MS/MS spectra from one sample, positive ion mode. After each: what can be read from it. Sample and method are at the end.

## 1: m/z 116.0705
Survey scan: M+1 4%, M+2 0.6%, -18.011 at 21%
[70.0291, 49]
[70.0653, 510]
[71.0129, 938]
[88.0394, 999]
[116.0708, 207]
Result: Likely formula C5H9NO2 ([M+H]+, ion C5H10NO2+). It comes off at 1934 s. Energy setting: 53.
Assigned peaks: 70.0291 C3H4NO+ loss of C2H6O; 70.0653 C4H8N+ loss of CH2O2; 71.0129 C3H3O2+ loss of C2H7N; 88.0394 C3H6NO2+ loss of C2H4; 116.0708 C5H10NO2+ precursor

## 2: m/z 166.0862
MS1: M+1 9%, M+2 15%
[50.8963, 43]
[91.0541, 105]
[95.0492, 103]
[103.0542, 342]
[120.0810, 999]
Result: [M+H]+ of C9H11NO2: Phenylalanine, NC(Cc1ccccc1)C(=O)O. Class: Carboxylic acids and derivatives. It comes off at 1934 s. Energy setting: 53.
Structure candidates for C9H11NO2 [M+H]+, most likely first: 95% Phenylalanine, NC(Cc1ccccc1)C(=O)O; 5% something else
Assigned peaks: 91.0541 C7H7+ benzyl/tropylium; 95.0492 C6H7O+ loss of C3H5NO; 103.0542 C8H7+ loss of CH5NO2; 120.0810 C8H10N+ phenylalanine immonium

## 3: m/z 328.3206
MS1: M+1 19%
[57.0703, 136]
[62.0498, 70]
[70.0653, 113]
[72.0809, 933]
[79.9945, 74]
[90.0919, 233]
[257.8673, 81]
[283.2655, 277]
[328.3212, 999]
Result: Likely formula C20H41NO2 ([M+H]+, ion C20H42NO2+). Class: Fatty Acyls. It comes off at 1935 s. Energy setting: 53.
Structure candidates for C20H41NO2 [M+H]+, most likely first: 16% 2-(dimethylamino)ethyl hexadecanoate, CCCCCCCCCCCCCCCC(=O)OCCN(C)C; 9% 1-(dimethylamino)ethyl hexadecanoate, CCCCCCCCCCCCCCCC(=O)OC(C)N(C)C; 75% something else
Assigned peaks: 57.0703 C4H9+; 70.0653 C4H8N+; 72.0809 C4H10N+; 90.0919 C4H12NO+; 328.3212 C20H42NO2+ precursor

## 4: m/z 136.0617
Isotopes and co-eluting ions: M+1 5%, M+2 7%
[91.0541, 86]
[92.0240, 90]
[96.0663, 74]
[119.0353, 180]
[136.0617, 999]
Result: The ion is C5H6N5+. It comes off at 1937 s. Energy setting: 53.
Assigned peaks: 92.0240 C4H2N3+ loss of CH4N2; 119.0353 C5H3N4+ loss of NH3; 136.0617 C5H6N5+ precursor

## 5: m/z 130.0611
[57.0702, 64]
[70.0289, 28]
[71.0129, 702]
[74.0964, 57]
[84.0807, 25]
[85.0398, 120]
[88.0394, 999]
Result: Likely formula C4H7N3O2 ([M+H]+, ion C4H8N3O2+). It comes off at 1938 s. Energy setting: 53.
Assigned peaks: 71.0129 C3H3O2+ loss of CH5N3; 85.0398 C3H5N2O+ loss of CH3NO; 88.0394 C3H6NO2+ loss of CH2N2

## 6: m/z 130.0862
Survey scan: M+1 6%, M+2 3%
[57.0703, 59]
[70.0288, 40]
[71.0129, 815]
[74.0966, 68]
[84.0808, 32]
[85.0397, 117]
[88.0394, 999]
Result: Likely formula C6H11NO2 ([M+H]+, ion C6H12NO2+). It comes off at 1940 s. Energy setting: 53.
Structure candidates for C6H11NO2 [M+H]+, most likely first: 9% CC(C)NC(=O)C=CO (in silico); 3% 3-propoxyprop-2-enamide, CCCOC=CC(N)=O; 3% 3-hydroxy-N-propylprop-2-enamide, CCCNC(=O)C=CO; 85% something else
Assigned peaks: 57.0703 C4H9+ loss of C2H3NO2; 71.0129 C3H3O2+ loss of C3H9N; 74.0966 C4H12N+ loss of C2O2; 88.0394 C3H6NO2+ loss of C3H6

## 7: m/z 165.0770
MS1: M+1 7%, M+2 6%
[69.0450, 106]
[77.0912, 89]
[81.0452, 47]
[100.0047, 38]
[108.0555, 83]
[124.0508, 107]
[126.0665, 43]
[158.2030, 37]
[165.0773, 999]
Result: The ion is C7H9N4O+. It comes off at 1941 s. Energy setting: 53.
Assigned peaks: 69.0450 C3H5N2+ loss of C4H4N2O; 81.0452 C4H5N2+ loss of C3H4N2O; 108.0555 C5H6N3+ loss of C2H3NO; 124.0508 C5H6N3O+ loss of C2H3N; 126.0665 C5H8N3O+ loss of C2HN; 165.0773 C7H9N4O+ precursor

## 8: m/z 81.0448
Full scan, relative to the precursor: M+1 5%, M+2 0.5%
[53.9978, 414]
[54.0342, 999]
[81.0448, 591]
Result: Likely formula C4H4N2 ([M+H]+, ion C4H5N2+). It comes off at 1943 s. Energy setting: 53.
Structure candidates for C4H4N2 [M+H]+, most likely first: 30% Pyrimidine, c1cncnc1; 17% Pyrazine, c1cnccn1; 9% Succinonitrile, N#CCCC#N; 8% Pyridazine, c1ccnnc1; 6% cyclobut-3-ene-1,2-diimine, N=c1ccc1=N; 30% something else
Assigned peaks: 54.0342 C3H4N+ loss of HCN; 81.0448 C4H5N2+ precursor

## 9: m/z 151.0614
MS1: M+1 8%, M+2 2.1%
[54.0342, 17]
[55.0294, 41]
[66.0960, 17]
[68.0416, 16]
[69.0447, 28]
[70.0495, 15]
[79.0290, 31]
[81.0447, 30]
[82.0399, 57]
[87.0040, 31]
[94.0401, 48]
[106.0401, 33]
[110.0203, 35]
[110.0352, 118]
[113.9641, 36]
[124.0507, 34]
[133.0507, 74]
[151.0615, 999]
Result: The ion is C6H7N4O+. It comes off at 1944 s. Energy setting: 53.
Assigned peaks: 54.0342 C3H4N+ loss of C3H3N3O; 55.0294 C2H3N2+ loss of C4H4N2O; 69.0447 C3H5N2+ loss of C3H2N2O; 79.0290 C4H3N2+ loss of C2H4N2O; 81.0447 C4H5N2+ loss of C2H2N2O; 82.0399 C3H4N3+ loss of C3H3NO; 94.0401 C4H4N3+ loss of C2H3NO; 106.0401 C5H4N3+ loss of CH3NO; 110.0352 C4H4N3O+ loss of C2H3N; 124.0507 C5H6N3O+ loss of HCN; 133.0507 C6H5N4+ loss of H2O; 151.0615 C6H7N4O+ precursor

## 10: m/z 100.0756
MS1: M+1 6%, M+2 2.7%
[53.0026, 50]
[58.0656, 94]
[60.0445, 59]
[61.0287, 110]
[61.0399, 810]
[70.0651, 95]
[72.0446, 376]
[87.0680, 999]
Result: The ion is C5H10NO+. It comes off at 1947 s. Energy setting: 53.
Assigned peaks: 53.0026 C3HO+ loss of C2H9N; 58.0656 C3H8N+ loss of C2H2O; 60.0445 C2H6NO+ loss of C3H4; 70.0651 C4H8N+ loss of CH2O; 72.0446 C3H6NO+ loss of C2H4

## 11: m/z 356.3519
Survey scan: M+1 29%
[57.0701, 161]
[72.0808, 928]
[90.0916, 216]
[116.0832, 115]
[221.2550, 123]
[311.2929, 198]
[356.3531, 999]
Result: Likely formula C22H45NO2 ([M+H]+, ion C22H46NO2+). It comes off at 1947 s. Energy setting: 53.
Structure candidates for C22H45NO2 [M+H]+, most likely first: 28% 2-(dimethylamino)ethyl octadecanoate, CCCCCCCCCCCCCCCCCC(=O)OCCN(C)C; 4% 1-(dimethylamino)ethyl octadecanoate, CCCCCCCCCCCCCCCCCC(=O)OC(C)N(C)C; 68% something else
Assigned peaks: 57.0701 C4H9+; 72.0808 C4H10N+; 90.0916 C4H12NO+; 356.3531 C22H46NO2+ precursor

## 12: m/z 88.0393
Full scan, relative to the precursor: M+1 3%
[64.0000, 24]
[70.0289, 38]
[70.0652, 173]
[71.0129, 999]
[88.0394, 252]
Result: The ion is C3H6NO2+. It comes off at 1950 s. Energy setting: 53.
Assigned peaks: 71.0129 C3H3O2+ loss of NH3; 88.0394 C3H6NO2+ precursor

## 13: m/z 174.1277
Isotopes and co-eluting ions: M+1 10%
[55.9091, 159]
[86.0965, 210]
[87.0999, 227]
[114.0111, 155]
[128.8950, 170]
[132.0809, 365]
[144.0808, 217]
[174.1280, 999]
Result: The ion is C12H16N+. It comes off at 1951 s. Energy setting: 53.
Assigned peaks: 86.0965 C5H12N+ loss of C7H4; 132.0809 C9H10N+ loss of C3H6; 144.0808 C10H10N+ loss of C2H6; 174.1280 C12H16N+ precursor

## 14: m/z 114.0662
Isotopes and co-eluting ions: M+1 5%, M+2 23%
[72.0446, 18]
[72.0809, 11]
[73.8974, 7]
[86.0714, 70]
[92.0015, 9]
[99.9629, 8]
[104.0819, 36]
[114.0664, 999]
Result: The ion is C4H8N3O+. It comes off at 1953 s. Energy setting: 53.
Structure candidates, most likely first: 14% Creatinine, Cn1cc(O)nc1N as [M+H]+; 12% Creatine, CN(CC(=O)O)C(=N)N as [M+H-H2O]+; 74% something else
Assigned peaks: 72.0446 C3H6NO+ loss of CH2N2; 86.0714 C3H8N3+ loss of CO; 114.0664 C4H8N3O+ precursor

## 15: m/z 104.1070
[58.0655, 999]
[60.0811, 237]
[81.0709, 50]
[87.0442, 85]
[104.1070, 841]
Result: The ion is C5H14NO+. It comes off at 1954 s. Energy setting: 53.
Assigned peaks: 58.0655 C3H8N+ loss of C2H6O; 60.0811 C3H10N+ loss of C2H4O; 104.1070 C5H14NO+ precursor

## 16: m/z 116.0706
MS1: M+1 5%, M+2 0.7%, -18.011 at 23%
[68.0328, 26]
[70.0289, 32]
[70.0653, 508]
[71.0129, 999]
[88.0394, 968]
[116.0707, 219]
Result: Likely formula C5H9NO2 ([M+H]+, ion C5H10NO2+). It comes off at 1956 s. Energy setting: 53.
Assigned peaks: 70.0653 C4H8N+ loss of CH2O2; 71.0129 C3H3O2+ loss of C2H7N; 88.0394 C3H6NO2+ loss of C2H4; 116.0707 C5H10NO2+ precursor

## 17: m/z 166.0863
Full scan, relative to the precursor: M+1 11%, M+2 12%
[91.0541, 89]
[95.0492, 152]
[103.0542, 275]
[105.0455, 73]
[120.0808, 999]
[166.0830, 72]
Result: [M+H]+ of C9H11NO2: Phenylalanine, NC(Cc1ccccc1)C(=O)O. Class: Carboxylic acids and derivatives. It comes off at 1957 s. Energy setting: 53.
Structure candidates for C9H11NO2 [M+H]+, most likely first: 95% Phenylalanine, NC(Cc1ccccc1)C(=O)O; 5% something else
Assigned peaks: 91.0541 C7H7+ benzyl/tropylium; 95.0492 C6H7O+ loss of C3H5NO; 103.0542 C8H7+ loss of CH5NO2; 120.0808 C8H10N+ phenylalanine immonium

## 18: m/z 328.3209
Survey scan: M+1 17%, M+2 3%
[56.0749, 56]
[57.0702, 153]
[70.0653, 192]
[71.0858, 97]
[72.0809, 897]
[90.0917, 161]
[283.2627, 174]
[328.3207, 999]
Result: Likely formula C20H41NO2 ([M+H]+, ion C20H42NO2+). It comes off at 1957 s. Energy setting: 53.
Structure candidates for C20H41NO2 [M+H]+, most likely first: 16% 2-(dimethylamino)ethyl hexadecanoate, CCCCCCCCCCCCCCCC(=O)OCCN(C)C; 9% 1-(dimethylamino)ethyl hexadecanoate, CCCCCCCCCCCCCCCC(=O)OC(C)N(C)C; 75% something else
Assigned peaks: 57.0702 C4H9+; 70.0653 C4H8N+; 71.0858 C5H11+; 72.0809 C4H10N+; 90.0917 C4H12NO+; 283.2627 C18H35O2+ loss of C2H7N; 328.3207 C20H42NO2+ precursor

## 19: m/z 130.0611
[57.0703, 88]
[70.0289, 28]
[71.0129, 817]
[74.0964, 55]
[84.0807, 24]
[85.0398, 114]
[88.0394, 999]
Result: Likely formula C4H7N3O2 ([M+H]+, ion C4H8N3O2+). It comes off at 1961 s. Energy setting: 53.
Assigned peaks: 71.0129 C3H3O2+ loss of CH5N3; 85.0398 C3H5N2O+ loss of CH3NO; 88.0394 C3H6NO2+ loss of CH2N2

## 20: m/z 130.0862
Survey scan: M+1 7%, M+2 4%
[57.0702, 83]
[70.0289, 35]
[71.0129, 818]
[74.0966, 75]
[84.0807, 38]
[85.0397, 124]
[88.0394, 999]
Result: Likely formula C6H11NO2 ([M+H]+, ion C6H12NO2+). It comes off at 1963 s. Energy setting: 53.
Structure candidates for C6H11NO2 [M+H]+, most likely first: 9% CC(C)NC(=O)C=CO (in silico); 3% 3-propoxyprop-2-enamide, CCCOC=CC(N)=O; 3% 3-hydroxy-N-propylprop-2-enamide, CCCNC(=O)C=CO; 85% something else
Assigned peaks: 57.0702 C4H9+ loss of C2H3NO2; 71.0129 C3H3O2+ loss of C3H9N; 74.0966 C4H12N+ loss of C2O2; 88.0394 C3H6NO2+ loss of C3H6

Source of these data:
Sample origin: Mus musculus
Mass spectrometer: Thermo Q Exactive Orbitrap
Run details: treatment: vehicle (saline); material: duodenum intestinal content; time: 4 h after injection; sample source: Intestinal content; chromatography: HILIC; Merck SeQuant ZIC-HILIC (150 x 2.1 mm, 5 µm)
Dataset: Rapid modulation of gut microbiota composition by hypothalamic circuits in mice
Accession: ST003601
